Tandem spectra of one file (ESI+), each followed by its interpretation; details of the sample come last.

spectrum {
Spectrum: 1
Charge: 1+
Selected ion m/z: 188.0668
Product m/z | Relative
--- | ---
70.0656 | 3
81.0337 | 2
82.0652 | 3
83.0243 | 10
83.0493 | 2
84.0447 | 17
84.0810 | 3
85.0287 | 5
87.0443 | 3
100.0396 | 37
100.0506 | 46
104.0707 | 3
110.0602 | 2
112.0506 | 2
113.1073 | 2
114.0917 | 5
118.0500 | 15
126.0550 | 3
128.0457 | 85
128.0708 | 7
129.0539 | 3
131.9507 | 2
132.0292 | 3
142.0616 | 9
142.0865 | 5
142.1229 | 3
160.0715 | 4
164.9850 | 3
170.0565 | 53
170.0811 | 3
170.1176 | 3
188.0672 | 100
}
The ion is C6H10N3O4+. Confidence 0.95. tR 74 s.
Assigned peaks: 83.0243: C3H3N2O+ (loss of C3H7NO3) | 84.0447: C4H6NO+ (loss of C2H4N2O3) | 85.0287: C4H5O2+ (loss of C2H5N3O2) | 100.0396: C4H6NO2+ (loss of C2H4N2O2) | 100.0506: C3H6N3O+ (loss of C3H4O3) | 118.0500: C4H8NO3+ (loss of C2H2N2O) | 128.0457: C4H6N3O2+ (loss of C2H4O2) | 132.0292: C4H6NO4+ (loss of C2H4N2) | 142.0616: C5H8N3O2+ (loss of CH2O2) | 160.0715: C5H10N3O3+ (loss of CO) | 170.0565: C6H8N3O3+ (loss of H2O) | 188.0672: precursor

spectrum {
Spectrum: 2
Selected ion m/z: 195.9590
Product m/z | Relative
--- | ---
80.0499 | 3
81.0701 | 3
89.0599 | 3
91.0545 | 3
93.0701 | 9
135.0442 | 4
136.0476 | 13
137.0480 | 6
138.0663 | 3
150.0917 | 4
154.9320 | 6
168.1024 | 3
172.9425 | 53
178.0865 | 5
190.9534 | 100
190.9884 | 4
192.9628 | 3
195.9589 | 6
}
Unknown. tR 338 s.

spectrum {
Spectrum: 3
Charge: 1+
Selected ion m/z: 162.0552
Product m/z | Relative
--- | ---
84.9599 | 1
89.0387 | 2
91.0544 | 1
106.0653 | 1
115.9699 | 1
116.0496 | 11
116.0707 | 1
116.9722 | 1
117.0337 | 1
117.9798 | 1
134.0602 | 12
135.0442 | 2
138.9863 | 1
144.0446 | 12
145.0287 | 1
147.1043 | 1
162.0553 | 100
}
The ion is C9H8NO2+. Likely class: Quinolines and derivatives. May be an in-source fragment. Confidence 1.00. tR 472 s.
Assigned peaks: 89.0387: C7H5+ (loss of C2H3NO2) | 91.0544: C7H7+ (loss of C2HNO2) | 106.0653: C7H8N+ (loss of C2O2) | 116.0496: C8H6N+ (loss of CH2O2) | 117.0337: C8H5O+ (loss of CH3NO) | 134.0602: C8H8NO+ (loss of CO) | 135.0442: C8H7O2+ (loss of HCN) | 144.0446: C9H6NO+ (loss of H2O) | 145.0287: C9H5O2+ (loss of NH3) | 162.0553: precursor

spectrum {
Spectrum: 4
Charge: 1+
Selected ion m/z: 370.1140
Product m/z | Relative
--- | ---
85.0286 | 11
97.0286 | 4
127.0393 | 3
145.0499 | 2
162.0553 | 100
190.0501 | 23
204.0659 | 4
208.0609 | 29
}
Likely formula C16H19NO9 ([M+H]+, ion C16H20NO9+). Likely class: Indoles and derivatives. Confidence 1.00. tR 472 s.
Possible structures for C16H19NO9 [M+H]+ (probability): 7-hydroxy-2-oxindole-3-acetic acid beta-glucoside, O=C(O)CC1C(=O)Nc2c(OC3OC(CO)C(O)C(O)C3O)cccc21, p=0.15 | something else, p=0.85
Assigned peaks: 85.0286: C4H5O2+ | 97.0286: C5H5O2+ | 162.0553: C9H8NO2+ | 190.0501: C10H8NO3+ (loss of C6H12O6) | 208.0609: C10H10NO4+ (loss of C6H10O5)

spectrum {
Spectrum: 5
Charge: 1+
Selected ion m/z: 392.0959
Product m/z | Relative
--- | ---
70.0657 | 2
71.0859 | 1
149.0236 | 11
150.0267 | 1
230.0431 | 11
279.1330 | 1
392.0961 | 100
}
Likely formula C16H19NO9 ([M+Na]+, ion C16H19NNaO9+). Another ion of the same compound would help confirm this. Confidence 0.93. tR 471 s.
Assigned peaks: 70.0657: C4H8N+ | 71.0859: C5H11+ | 149.0236: C8H5O3+ | 230.0431: C10H9NNaO4+ (loss of C6H10O5) | 392.0961: precursor

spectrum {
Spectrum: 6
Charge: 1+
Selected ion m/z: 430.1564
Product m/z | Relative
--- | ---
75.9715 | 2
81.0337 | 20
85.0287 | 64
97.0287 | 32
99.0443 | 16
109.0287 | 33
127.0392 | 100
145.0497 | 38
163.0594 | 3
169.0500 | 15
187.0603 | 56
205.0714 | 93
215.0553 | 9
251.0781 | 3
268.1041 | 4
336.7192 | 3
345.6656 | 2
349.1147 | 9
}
Likely formula C15H24O13 ([M+NH4]+, ion C15H28NO13+). Likely class: Organooxygen compounds. Confidence 0.99. tR 248 s.
Assigned peaks: 81.0337: C5H5O+ | 85.0287: C4H5O2+ | 97.0287: C5H5O2+ | 99.0443: C5H7O2+ | 109.0287: C6H5O2+ | 127.0392: C6H7O3+ | 145.0497: C6H9O4+ | 169.0500: C8H9O4+ | 187.0603: C8H11O5+ | 205.0714: C8H13O6+ | 215.0553: C9H11O6+ | 349.1147: C14H21O10+ (loss of CH7NO3)

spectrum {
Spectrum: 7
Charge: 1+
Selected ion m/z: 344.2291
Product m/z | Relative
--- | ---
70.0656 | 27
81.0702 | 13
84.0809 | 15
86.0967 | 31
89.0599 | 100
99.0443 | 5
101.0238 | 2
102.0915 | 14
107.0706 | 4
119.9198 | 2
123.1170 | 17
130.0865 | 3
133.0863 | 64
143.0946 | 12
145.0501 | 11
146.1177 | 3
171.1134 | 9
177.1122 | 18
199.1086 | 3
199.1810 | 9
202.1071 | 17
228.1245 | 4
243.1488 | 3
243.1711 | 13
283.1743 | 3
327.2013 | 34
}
The ion is C14H34NO8+. Likely class: Organooxygen compounds. Confidence 1.00. tR 481 s.
Assigned peaks: 81.0702: C6H9+ | 89.0599: C4H9O2+ | 99.0443: C5H7O2+ | 123.1170: C9H15+ | 133.0863: C6H13O3+ | 145.0501: C6H9O4+ (loss of C8H25NO4) | 177.1122: C8H17O4+ (loss of C6H17NO4) | 327.2013: C14H31O8+ (loss of NH3)

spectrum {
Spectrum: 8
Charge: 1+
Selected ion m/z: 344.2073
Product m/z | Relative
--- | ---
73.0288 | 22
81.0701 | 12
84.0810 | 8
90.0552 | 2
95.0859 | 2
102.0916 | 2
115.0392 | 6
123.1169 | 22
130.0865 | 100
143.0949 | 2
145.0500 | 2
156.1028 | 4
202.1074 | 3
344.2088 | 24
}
The ion is C17H30NO6+. Confidence 0.97. tR 471 s.
Assigned peaks: 73.0288: C3H5O2+ | 81.0701: C6H9+ | 84.0810: C5H10N+ | 115.0392: C5H7O3+ | 123.1169: C9H15+ | 130.0865: C6H12NO2+ | 344.2088: precursor

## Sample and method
Species: Solanum lycopersicum
Instrument: Q Exactive
Extract: moist swab (50% ethanol)
Material: Surface
Method: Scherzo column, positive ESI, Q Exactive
Study: Tomato Endophyte Positive Mode
Keywords: Tomato, Endophyte
Accession: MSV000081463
